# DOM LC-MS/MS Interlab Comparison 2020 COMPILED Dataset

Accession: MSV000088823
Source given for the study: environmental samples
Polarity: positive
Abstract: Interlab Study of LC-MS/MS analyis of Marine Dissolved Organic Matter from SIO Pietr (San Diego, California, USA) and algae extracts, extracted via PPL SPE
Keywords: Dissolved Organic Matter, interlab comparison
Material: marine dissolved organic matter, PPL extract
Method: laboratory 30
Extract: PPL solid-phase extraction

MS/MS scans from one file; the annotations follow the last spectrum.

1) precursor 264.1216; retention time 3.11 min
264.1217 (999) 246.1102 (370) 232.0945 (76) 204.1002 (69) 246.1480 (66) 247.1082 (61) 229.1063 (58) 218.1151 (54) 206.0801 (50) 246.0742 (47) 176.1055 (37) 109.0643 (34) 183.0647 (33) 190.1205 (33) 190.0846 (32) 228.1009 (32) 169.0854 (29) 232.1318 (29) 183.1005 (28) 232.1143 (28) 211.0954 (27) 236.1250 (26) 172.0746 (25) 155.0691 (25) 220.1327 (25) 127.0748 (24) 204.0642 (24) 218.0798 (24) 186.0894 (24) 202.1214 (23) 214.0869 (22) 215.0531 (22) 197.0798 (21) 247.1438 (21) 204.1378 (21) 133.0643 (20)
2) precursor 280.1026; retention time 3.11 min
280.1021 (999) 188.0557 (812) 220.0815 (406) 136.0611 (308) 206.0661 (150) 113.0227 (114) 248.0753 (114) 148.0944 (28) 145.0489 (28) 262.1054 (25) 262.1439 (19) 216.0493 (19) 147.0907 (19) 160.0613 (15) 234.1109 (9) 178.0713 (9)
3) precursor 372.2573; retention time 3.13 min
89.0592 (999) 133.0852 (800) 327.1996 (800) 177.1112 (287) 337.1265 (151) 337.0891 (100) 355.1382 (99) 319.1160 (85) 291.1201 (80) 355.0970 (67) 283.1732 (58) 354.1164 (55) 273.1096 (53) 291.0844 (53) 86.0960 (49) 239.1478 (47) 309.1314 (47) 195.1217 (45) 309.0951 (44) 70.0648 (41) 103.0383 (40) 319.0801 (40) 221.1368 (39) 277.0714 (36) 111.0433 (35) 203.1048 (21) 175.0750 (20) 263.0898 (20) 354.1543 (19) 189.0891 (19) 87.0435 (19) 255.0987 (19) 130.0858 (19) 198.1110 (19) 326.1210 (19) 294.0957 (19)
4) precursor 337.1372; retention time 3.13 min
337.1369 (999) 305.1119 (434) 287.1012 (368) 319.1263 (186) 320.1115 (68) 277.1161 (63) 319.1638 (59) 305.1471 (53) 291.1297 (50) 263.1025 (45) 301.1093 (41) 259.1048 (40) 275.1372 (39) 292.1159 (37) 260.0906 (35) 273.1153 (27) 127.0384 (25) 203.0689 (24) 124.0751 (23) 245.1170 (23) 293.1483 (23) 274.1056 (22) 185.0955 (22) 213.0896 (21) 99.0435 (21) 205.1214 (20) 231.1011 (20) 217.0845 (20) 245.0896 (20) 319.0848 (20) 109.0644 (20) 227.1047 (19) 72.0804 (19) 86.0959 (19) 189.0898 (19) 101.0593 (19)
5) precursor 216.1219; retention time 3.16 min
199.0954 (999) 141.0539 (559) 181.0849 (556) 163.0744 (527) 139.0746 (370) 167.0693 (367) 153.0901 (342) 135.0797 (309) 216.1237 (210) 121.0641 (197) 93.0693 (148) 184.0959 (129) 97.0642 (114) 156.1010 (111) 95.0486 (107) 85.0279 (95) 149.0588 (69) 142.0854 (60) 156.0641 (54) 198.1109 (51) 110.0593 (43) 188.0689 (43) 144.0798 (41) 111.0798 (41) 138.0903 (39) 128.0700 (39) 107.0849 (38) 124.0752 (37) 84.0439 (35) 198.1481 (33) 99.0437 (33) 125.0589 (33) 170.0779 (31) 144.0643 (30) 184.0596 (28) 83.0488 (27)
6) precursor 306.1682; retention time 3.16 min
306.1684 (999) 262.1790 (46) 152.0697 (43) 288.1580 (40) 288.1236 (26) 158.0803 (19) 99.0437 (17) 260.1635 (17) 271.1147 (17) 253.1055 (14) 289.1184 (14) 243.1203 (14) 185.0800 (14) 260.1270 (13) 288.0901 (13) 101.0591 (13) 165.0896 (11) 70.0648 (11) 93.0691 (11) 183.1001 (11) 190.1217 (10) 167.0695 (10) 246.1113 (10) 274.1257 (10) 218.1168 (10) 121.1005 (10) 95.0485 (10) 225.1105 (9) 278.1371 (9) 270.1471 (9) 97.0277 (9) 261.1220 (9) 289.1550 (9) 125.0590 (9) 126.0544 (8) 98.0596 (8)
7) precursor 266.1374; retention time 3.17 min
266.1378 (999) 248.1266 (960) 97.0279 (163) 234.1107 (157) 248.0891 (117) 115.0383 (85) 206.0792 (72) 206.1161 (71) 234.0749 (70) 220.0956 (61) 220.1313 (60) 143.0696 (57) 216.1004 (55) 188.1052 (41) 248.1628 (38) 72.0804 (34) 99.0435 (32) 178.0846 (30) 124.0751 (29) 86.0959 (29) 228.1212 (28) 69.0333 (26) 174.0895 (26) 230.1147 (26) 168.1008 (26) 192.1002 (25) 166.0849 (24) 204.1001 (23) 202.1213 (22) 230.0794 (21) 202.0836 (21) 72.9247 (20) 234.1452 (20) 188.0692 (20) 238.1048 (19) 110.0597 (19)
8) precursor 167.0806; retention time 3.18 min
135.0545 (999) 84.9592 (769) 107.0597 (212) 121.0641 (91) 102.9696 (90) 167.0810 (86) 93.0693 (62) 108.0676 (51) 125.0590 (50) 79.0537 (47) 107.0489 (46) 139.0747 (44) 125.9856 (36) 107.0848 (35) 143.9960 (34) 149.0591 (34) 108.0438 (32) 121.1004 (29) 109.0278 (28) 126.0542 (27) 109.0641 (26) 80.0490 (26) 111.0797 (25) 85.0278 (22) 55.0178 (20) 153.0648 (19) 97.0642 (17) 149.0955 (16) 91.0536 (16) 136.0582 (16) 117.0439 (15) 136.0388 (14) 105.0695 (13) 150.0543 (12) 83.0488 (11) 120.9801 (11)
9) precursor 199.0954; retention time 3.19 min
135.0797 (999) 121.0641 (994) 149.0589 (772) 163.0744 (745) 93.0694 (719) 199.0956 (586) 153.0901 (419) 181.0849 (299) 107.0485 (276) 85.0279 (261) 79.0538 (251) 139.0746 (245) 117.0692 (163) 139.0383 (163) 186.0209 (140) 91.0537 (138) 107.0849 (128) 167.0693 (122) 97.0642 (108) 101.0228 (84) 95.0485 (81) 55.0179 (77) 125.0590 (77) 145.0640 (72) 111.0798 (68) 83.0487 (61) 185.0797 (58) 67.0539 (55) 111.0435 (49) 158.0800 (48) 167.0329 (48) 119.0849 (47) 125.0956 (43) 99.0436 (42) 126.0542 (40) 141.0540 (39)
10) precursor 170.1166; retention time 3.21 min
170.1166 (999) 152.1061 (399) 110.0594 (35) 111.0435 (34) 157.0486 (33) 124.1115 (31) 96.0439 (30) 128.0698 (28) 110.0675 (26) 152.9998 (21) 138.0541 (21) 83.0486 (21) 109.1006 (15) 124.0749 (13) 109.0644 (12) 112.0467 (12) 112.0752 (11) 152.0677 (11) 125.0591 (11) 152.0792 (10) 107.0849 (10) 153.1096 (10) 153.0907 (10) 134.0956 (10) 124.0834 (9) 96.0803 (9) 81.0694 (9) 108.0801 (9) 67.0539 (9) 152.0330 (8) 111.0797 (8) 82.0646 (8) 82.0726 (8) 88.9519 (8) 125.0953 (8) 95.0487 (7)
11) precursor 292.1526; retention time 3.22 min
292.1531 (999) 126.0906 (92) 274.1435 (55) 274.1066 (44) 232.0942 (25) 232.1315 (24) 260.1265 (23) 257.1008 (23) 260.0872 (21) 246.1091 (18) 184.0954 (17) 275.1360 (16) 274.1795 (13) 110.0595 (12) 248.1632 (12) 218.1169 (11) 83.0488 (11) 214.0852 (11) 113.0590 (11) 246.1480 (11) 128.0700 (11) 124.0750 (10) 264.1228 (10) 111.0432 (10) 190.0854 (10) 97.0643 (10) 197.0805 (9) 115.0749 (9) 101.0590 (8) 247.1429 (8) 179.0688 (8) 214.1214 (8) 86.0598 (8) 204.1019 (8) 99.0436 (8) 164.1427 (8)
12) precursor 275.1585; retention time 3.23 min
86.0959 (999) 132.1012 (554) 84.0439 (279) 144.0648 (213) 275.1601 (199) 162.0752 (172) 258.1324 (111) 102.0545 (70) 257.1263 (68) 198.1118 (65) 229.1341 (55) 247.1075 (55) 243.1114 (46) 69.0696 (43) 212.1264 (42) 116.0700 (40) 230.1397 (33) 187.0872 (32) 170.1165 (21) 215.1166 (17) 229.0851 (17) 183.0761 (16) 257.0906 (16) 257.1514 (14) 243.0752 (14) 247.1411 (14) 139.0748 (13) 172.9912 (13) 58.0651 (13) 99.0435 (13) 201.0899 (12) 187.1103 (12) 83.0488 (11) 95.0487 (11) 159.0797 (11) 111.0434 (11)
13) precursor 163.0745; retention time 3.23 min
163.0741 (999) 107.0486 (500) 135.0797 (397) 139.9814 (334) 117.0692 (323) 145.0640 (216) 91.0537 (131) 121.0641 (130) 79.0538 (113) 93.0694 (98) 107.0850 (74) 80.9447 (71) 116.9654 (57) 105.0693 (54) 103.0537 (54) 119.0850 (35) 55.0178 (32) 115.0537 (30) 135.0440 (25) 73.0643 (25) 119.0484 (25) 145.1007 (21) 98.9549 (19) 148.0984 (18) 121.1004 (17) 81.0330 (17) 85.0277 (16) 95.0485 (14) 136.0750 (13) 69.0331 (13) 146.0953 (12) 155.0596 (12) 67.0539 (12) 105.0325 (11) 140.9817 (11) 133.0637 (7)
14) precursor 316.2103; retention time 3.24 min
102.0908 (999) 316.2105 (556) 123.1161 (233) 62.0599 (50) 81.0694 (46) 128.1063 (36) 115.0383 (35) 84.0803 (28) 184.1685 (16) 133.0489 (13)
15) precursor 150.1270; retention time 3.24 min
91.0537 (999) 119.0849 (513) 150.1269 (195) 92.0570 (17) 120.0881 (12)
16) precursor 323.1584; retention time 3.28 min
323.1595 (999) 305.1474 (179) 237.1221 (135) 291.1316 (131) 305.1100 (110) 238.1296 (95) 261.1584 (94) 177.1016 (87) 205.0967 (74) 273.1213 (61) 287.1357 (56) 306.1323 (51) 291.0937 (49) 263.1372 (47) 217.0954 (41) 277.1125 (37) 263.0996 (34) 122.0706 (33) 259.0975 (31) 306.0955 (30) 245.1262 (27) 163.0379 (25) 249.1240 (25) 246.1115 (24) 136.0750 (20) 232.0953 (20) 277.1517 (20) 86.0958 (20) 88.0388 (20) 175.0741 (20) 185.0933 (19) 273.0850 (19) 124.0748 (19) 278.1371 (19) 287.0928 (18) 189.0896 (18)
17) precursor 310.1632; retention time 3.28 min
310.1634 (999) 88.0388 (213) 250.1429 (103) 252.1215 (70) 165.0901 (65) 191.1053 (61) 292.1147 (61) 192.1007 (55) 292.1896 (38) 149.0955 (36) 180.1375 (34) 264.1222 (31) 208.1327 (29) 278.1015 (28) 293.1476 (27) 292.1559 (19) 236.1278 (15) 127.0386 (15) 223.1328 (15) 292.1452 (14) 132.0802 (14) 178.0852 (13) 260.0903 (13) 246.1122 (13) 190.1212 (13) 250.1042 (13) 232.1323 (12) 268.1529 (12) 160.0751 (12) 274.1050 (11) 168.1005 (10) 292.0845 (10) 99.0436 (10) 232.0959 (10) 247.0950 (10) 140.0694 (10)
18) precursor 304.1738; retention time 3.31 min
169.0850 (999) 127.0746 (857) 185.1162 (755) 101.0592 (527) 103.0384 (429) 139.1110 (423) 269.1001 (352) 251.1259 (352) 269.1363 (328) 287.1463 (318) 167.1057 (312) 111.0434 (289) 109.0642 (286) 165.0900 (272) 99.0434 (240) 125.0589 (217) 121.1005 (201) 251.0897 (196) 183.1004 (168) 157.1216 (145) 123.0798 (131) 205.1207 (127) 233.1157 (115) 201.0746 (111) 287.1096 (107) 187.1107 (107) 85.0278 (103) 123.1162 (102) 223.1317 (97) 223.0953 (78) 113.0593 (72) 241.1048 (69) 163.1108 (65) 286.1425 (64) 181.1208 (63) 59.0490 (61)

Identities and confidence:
1 (264.1216): The ion is C14H18NO4+.
Annotated peaks: 264.1217 = C14H18NO4+ precursor; 246.1102 = C14H16NO3+ (H2O lost); 232.0945 = C13H14NO3+ (CH4O lost); 228.1009 = C14H14NO2+ (2 H2O lost); 220.1327 = C13H18NO2+ (CO2 lost); 218.0798 = C12H12NO3+ (C2H6O lost); 211.0954 = C11H15O4+ (C3H3N lost); 206.0801 = C11H12NO3+ (C3H6O lost); 204.1002 = C12H14NO2+ (C2H4O2 lost); 204.0642 = C11H10NO3+ (C3H8O lost); 202.1214 = C13H16NO+ (CH2O3 lost); 197.0798 = C10H13O4+ (C4H5N lost); 190.0846 = C11H12NO2+ (C3H6O2 lost); 186.0894 = C12H12NO+ (C2H6O3 lost); 183.1005 = C10H15O3+ (C4H3NO lost); 183.0647 = C9H11O4+ (C5H7N lost); 176.1055 = C11H14NO+ (C3H4O3 lost); 172.0746 = C11H10NO+ (C3H8O3 lost); 169.0854 = C9H13O3+ (C5H5NO lost); 155.0691 = C8H11O3+; 133.0643 = C9H9O+; 127.0748 = C7H11O2+; 109.0643 = C7H9O+
2 (280.1026): Likely formula C11H13N5O4 ([M+H]+, ion C11H14N5O4+). Likely class: Carboxylic acids and derivatives.
Annotated peaks: 280.1021 = C11H14N5O4+ precursor; 220.0815 = C9H10N5O2+ (C2H4O2 lost); 206.0661 = C8H8N5O2+ (C3H6O2 lost); 188.0557 = C8H6N5O+ (C3H8O3 lost); 136.0611 = C5H6N5+; 113.0227 = C5H5O3+
Chance of each structure for C11H13N5O4 [M+H]+: COC(=O)CC(Nc1ncnc2nc[nH]c12)C(=O)OC (in silico), p=0.17; not listed, p=0.83
3 (372.2573): Likely formula C16H34O8 ([M+NH4]+, ion C16H38NO8+). Likely class: Organooxygen compounds.
Annotated peaks: 327.1996 = C14H31O8+ (C2H7N lost); 283.1732 = C12H27O7+ (C4H11NO lost); 239.1478 = C10H23O6+; 195.1217 = C8H19O5+; 177.1112 = C8H17O4+; 133.0852 = C6H13O3+; 103.0383 = C4H7O3+; 89.0592 = C4H9O2+
Chance of each structure for C16H34O8 [M+NH4]+: CCOCCOCCOCCOCCOCCOCCOCCO, p=0.20; not listed, p=0.80
4 (337.1372): The ion is C16H21N2O6+.
Annotated peaks: 337.1369 = C16H21N2O6+ precursor; 320.1115 = C16H18NO6+ (NH3 lost); 319.1263 = C16H19N2O5+ (H2O lost); 305.1119 = C15H17N2O5+ (CH4O lost); 293.1483 = C15H21N2O4+ (CO2 lost); 292.1159 = C15H18NO5+ (CH3NO lost); 287.1012 = C15H15N2O4+ (CH6O2 lost); 277.1161 = C14H17N2O4+ (C2H4O2 lost); 275.1372 = C15H19N2O3+ (CH2O3 lost); 274.1056 = C15H16NO4+ (CH5NO2 lost); 260.0906 = C14H14NO4+ (C2H7NO2 lost); 231.1011 = C14H15O3+; 227.1047 = C15H15O2+; 217.0845 = C13H13O3+; 213.0896 = C14H13O2+; 205.1214 = C13H17O2+; 203.0689 = C12H11O3+; 189.0898 = C12H13O2+; 185.0955 = C13H13O+; 127.0384 = C6H7O3+; 124.0751 = C7H10NO+; 109.0644 = C7H9O+; 101.0593 = C5H9O2+; 99.0435 = C5H7O2+; 86.0959 = C5H12N+; 72.0804 = C4H10N+
5 (216.1219): The ion is C10H18NO4+.
Annotated peaks: 216.1237 = C10H18NO4+ precursor; 199.0954 = C10H15O4+ (NH3 lost); 198.1109 = C10H16NO3+ (H2O lost); 184.0959 = C9H14NO3+ (CH4O lost); 181.0849 = C10H13O3+ (H2O + NH3 lost); 167.0693 = C9H11O3+ (CH7NO lost); 163.0744 = C10H11O2+ (2 H2O + NH3 lost); 156.1010 = C8H14NO2+ (C2H4O2 lost); 156.0641 = C7H10NO3+ (C3H8O lost); 153.0901 = C9H13O2+ (CH5NO2 lost); 149.0588 = C9H9O2+ (CH9NO2 lost); 141.0539 = C7H9O3+ (C3H9NO lost); 139.0746 = C8H11O2+ (C2H7NO2 lost); 135.0797 = C9H11O+ (CH7NO3 lost); 121.0641 = C8H9O+ (C2H9NO3 lost); 111.0798 = C7H11O+; 97.0642 = C6H9O+; 95.0486 = C6H7O+; 93.0693 = C7H9+; 85.0279 = C4H5O2+
6 (306.1682): The ion is C17H24NO4+.
Annotated peaks: 306.1684 = C17H24NO4+ precursor; 288.1580 = C17H22NO3+ (H2O lost); 278.1371 = C15H20NO4+ (C2H4 lost); 270.1471 = C17H20NO2+ (2 H2O lost); 262.1790 = C16H24NO2+ (CO2 lost); 260.1635 = C16H22NO2+ (CH2O2 lost); 260.1270 = C15H18NO3+ (C2H6O lost); 246.1113 = C14H16NO3+ (C3H8O lost); 225.1105 = C12H17O4+ (C5H7N lost); 218.1168 = C13H16NO2+ (C4H8O2 lost); 190.1217 = C12H16NO+; 185.0800 = C9H13O4+; 183.1001 = C10H15O3+; 167.0695 = C9H11O3+; 165.0896 = C10H13O2+; 158.0803 = C7H12NO3+; 152.0697 = C8H10NO2+; 126.0544 = C6H8NO2+; 125.0590 = C7H9O2+; 121.1005 = C9H13+; 101.0591 = C5H9O2+; 99.0437 = C5H7O2+; 98.0596 = C5H8NO+; 97.0277 = C5H5O2+; 95.0485 = C6H7O+; 93.0691 = C7H9+; 70.0648 = C4H8N+
Chance of each structure: CCC1C2C(CCCN3C(=O)CCC23)OC12OC(=O)C(C)C2O as [M+H-H2O]+, p=0.06; stemoninoamide, CCC1C2C(CCCN3C(=O)CCC23)OC12C=C(C)C(=O)O2 as [M+H]+, p=0.06; CCC1C2OC(=O)C(C)C2C2=CC(=O)N3CCCCC1C23O as [M+H]+, p=0.04; not listed, p=0.84
7 (266.1374): The ion is C14H20NO4+.
Annotated peaks: 266.1378 = C14H20NO4+ precursor; 248.1266 = C14H18NO3+ (H2O lost); 234.1107 = C13H16NO3+ (CH4O lost); 220.1313 = C13H18NO2+ (CH2O2 lost); 220.0956 = C12H14NO3+ (C2H6O lost); 216.1004 = C13H14NO2+ (CH6O2 lost); 206.1161 = C12H16NO2+ (C2H4O2 lost); 206.0792 = C11H12NO3+ (C3H8O lost); 188.1052 = C12H14NO+ (C2H6O3 lost); 143.0696 = C7H11O3+; 115.0383 = C5H7O3+; 97.0279 = C5H5O2+
8 (167.0806): Likely formula C8H10N2O2 ([M+H]+, ion C8H11N2O2+).
Annotated peaks: 167.0810 = C8H11N2O2+ precursor; 135.0545 = C7H7N2O+ (CH4O lost); 125.0590 = C7H9O2+ (CH2N2 lost); 107.0597 = C6H7N2+ (C2H4O2 lost); 107.0489 = C7H7O+ (CH4N2O lost); 93.0693 = C7H9+ (CH2N2O2 lost); 79.0537 = C6H7+ (C2H4N2O2 lost)
9 (199.0954): The ion is C10H15O4+. May be an in-source fragment of 5.
Annotated peaks: 199.0956 = C10H15O4+ precursor; 185.0797 = C9H13O4+ (CH2 lost); 181.0849 = C10H13O3+ (H2O lost); 167.0693 = C9H11O3+ (CH4O lost); 163.0744 = C10H11O2+ (2 H2O lost); 153.0901 = C9H13O2+ (CH2O2 lost); 149.0589 = C9H9O2+ (CH6O2 lost); 145.0640 = C10H9O+ (3 H2O lost); 139.0746 = C8H11O2+ (C2H4O2 lost); 139.0383 = C7H7O3+ (C3H8O lost); 135.0797 = C9H11O+ (CH2O2 + H2O lost); 125.0956 = C8H13O+ (C2H2O3 lost); 125.0590 = C7H9O2+ (C3H6O2 lost); 121.0641 = C8H9O+ (C2H6O3 lost); 119.0849 = C9H11+ (CH4O4 lost); 117.0692 = C9H9+ (CH6O4 lost); 111.0798 = C7H11O+ (C3H4O3 lost); 111.0435 = C6H7O2+ (C4H8O2 lost); 107.0849 = C8H11+ (C2H4O4 lost); 107.0485 = C7H7O+ (C3H8O3 lost); 101.0228 = C4H5O3+ (C6H10O lost); 99.0436 = C5H7O2+; 97.0642 = C6H9O+; 95.0485 = C6H7O+; 93.0694 = C7H9+; 91.0537 = C7H7+; 85.0279 = C4H5O2+; 83.0487 = C5H7O+; 79.0538 = C6H7+; 67.0539 = C5H7+; 55.0179 = C3H3O+
10 (170.1166): The ion is C9H16NO2+.
Annotated peaks: 170.1166 = C9H16NO2+ precursor; 152.1061 = C9H14NO+ (H2O lost); 128.0698 = C6H10NO2+ (C3H6 lost); 124.1115 = C8H14N+ (CH2O2 lost); 111.0435 = C6H7O2+ (C3H9N lost); 110.0594 = C6H8NO+ (C3H8O lost); 96.0439 = C5H6NO+ (C4H10O lost); 83.0486 = C5H7O+ (C4H9NO lost)
11 (292.1526): The ion is C16H22NO4+.
Annotated peaks: 292.1531 = C16H22NO4+ precursor; 260.1265 = C15H18NO3+ (CH4O lost); 248.1632 = C15H22NO2+ (CO2 lost); 246.1480 = C15H20NO2+ (CH2O2 lost); 232.1315 = C14H18NO2+ (C2H4O2 lost); 218.1169 = C13H16NO2+ (C3H6O2 lost); 214.1214 = C14H16NO+ (C2H6O3 lost); 214.0852 = C13H12NO2+ (C3H10O2 lost); 197.0805 = C10H13O4+ (C6H9N lost); 190.0854 = C11H12NO2+; 184.0954 = C9H14NO3+; 179.0688 = C10H11O3+; 164.1427 = C11H18N+; 128.0700 = C6H10NO2+; 126.0906 = C7H12NO+; 124.0750 = C7H10NO+; 115.0749 = C6H11O2+; 113.0590 = C6H9O2+; 111.0432 = C6H7O2+; 110.0595 = C6H8NO+; 101.0590 = C5H9O2+; 99.0436 = C5H7O2+; 97.0643 = C6H9O+; 86.0598 = C4H8NO+; 83.0488 = C5H7O+
12 (275.1585): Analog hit: gamma-Glutamylleucine | CC(C)CC(N=C(O)CCC(N)C(=O)O)C(=O)O | [M+H]+ | delta +14.0157 | +CH2. Ion C12H23N2O5+, neutral C12H22N2O5. Suggests one more CH2 (methylated form or homolog). The formula is firmer than the structure.
Annotated peaks: 275.1601 = C12H23N2O5+ precursor; 258.1324 = C12H20NO5+ (NH3 lost); 212.1264 = C11H18NO3+ (CH5NO2 lost); 198.1118 = C10H16NO3+ (C2H7NO2 lost); 170.1165 = C9H16NO2+; 144.0648 = C6H10NO3+; 132.1012 = C6H14NO2+; 116.0700 = C5H10NO2+; 102.0545 = C4H8NO2+; 86.0959 = C5H12N+; 84.0439 = C4H6NO+
13 (163.0745): The ion is C10H11O2+.
Annotated peaks: 163.0741 = C10H11O2+ precursor; 145.0640 = C10H9O+ (H2O lost); 135.0797 = C9H11O+ (CO lost); 135.0440 = C8H7O2+ (C2H4 lost); 121.0641 = C8H9O+ (C2H2O lost); 119.0850 = C9H11+ (CO2 lost); 119.0484 = C8H7O+ (C2H4O lost); 117.0692 = C9H9+ (CH2O2 lost); 115.0537 = C9H7+ (CH4O2 lost); 107.0850 = C8H11+ (C2O2 lost); 107.0486 = C7H7O+ (C3H4O lost); 105.0693 = C8H9+ (C2H2O2 lost); 103.0537 = C8H7+ (C2H4O2 lost); 93.0694 = C7H9+ (C3H2O2 lost); 91.0537 = C7H7+ (C3H4O2 lost); 79.0538 = C6H7+ (C4H4O2 lost); 55.0178 = C3H3O+
14 (316.2103): Likely formula C16H29NO5 ([M+H]+, ion C16H30NO5+). Likely class: Fatty Acyls.
Annotated peaks: 316.2105 = C16H30NO5+ precursor; 123.1161 = C9H15+; 102.0908 = C5H12NO+; 81.0694 = C6H9+; 62.0599 = C2H8NO+
Chance of each structure for C16H29NO5 [M+H]+: COC(=O)CCC(=O)OCCN1C(C)(C)CC(O)CC1(C)C, p=0.10; CC1(C)CC(OC(=O)CCCC(=O)O)CC(C)(C)N1CCO (in silico), p=0.03; COC(=O)CCC(=O)OC1CC(C)(C)N(CCO)C(C)(C)C1 (in silico), p=0.03; not listed, p=0.84
15 (150.1270): The ion is C10H16N+. Likely class: Benzene and substituted derivatives.
Annotated peaks: 150.1269 = C10H16N+ precursor; 119.0849 = C9H11+ (CH5N lost); 91.0537 = C7H7+ (C3H9N lost)
16 (323.1584): The ion is C16H23N2O5+.
Annotated peaks: 323.1595 = C16H23N2O5+ precursor; 306.1323 = C16H20NO5+ (NH3 lost); 305.1474 = C16H21N2O4+ (H2O lost); 291.1316 = C15H19N2O4+ (CH4O lost); 278.1371 = C15H20NO4+ (CH3NO lost); 273.1213 = C15H17N2O3+ (CH6O2 lost); 263.1372 = C14H19N2O3+ (C2H4O2 lost); 261.1584 = C15H21N2O2+ (CH2O3 lost); 246.1115 = C14H16NO3+ (C2H7NO2 lost); 245.1262 = C14H17N2O2+ (C2H6O3 lost); 238.1296 = C12H18N2O3+•; 237.1221 = C12H17N2O3+ (C4H6O2 lost); 232.0953 = C13H14NO3+ (C3H9NO2 lost); 217.0954 = C12H13N2O2+; 205.0967 = C11H13N2O2+; 189.0896 = C12H13O2+; 177.1016 = C10H13N2O+; 175.0741 = C11H11O2+; 163.0379 = C9H7O3+; 136.0750 = C8H10NO+; 124.0748 = C7H10NO+; 88.0388 = C3H6NO2+; 86.0958 = C5H12N+
17 (310.1632): The ion is C16H24NO5+.
Annotated peaks: 310.1634 = C16H24NO5+ precursor; 268.1529 = C14H22NO4+ (C2H2O lost); 264.1222 = C14H18NO4+ (C2H6O lost); 252.1215 = C13H18NO4+ (C3H6O lost); 250.1429 = C14H20NO3+ (C2H4O2 lost); 247.0950 = C14H15O4+ (C2H9NO lost); 236.1278 = C13H18NO3+ (C3H6O2 lost); 232.1323 = C14H18NO2+ (C2H6O3 lost); 232.0959 = C13H14NO3+ (C3H10O2 lost); 208.1327 = C12H18NO2+; 192.1007 = C11H14NO2+; 191.1053 = C12H15O2+; 190.1212 = C12H16NO+; 180.1375 = C11H18NO+; 178.0852 = C10H12NO2+; 168.1005 = C9H14NO2+; 165.0901 = C10H13O2+; 160.0751 = C10H10NO+; 149.0955 = C10H13O+; 140.0694 = C7H10NO2+; 132.0802 = C9H10N+; 127.0386 = C6H7O3+; 99.0436 = C5H7O2+; 88.0388 = C3H6NO2+
18 (304.1738): The ion is C14H26NO6+.
Annotated peaks: 269.1363 = C14H21O5+ (H2O + NH3 lost); 251.1259 = C14H19O4+ (2 H2O + NH3 lost); 241.1048 = C12H17O5+ (C2H9NO lost); 233.1157 = C14H17O3+ (H9NO3 lost); 223.1317 = C13H19O3+ (CH7NO3 lost); 223.0953 = C12H15O4+ (C2H11NO2 lost); 205.1207 = C13H17O2+ (CH9NO4 lost); 201.0746 = C9H13O5+; 187.1107 = C13H15O+; 185.1162 = C10H17O3+; 183.1004 = C10H15O3+; 181.1208 = C11H17O2+; 169.0850 = C9H13O3+; 167.1057 = C10H15O2+; 165.0900 = C10H13O2+; 163.1108 = C11H15O+; 157.1216 = C9H17O2+; 139.1110 = C9H15O+; 127.0746 = C7H11O2+; 125.0589 = C7H9O2+; 123.1162 = C9H15+; 123.0798 = C8H11O+; 121.1005 = C9H13+; 113.0593 = C6H9O2+; 111.0434 = C6H7O2+; 109.0642 = C7H9O+; 103.0384 = C4H7O3+; 101.0592 = C5H9O2+; 99.0434 = C5H7O2+; 85.0278 = C4H5O2+; 59.0490 = C3H7O+
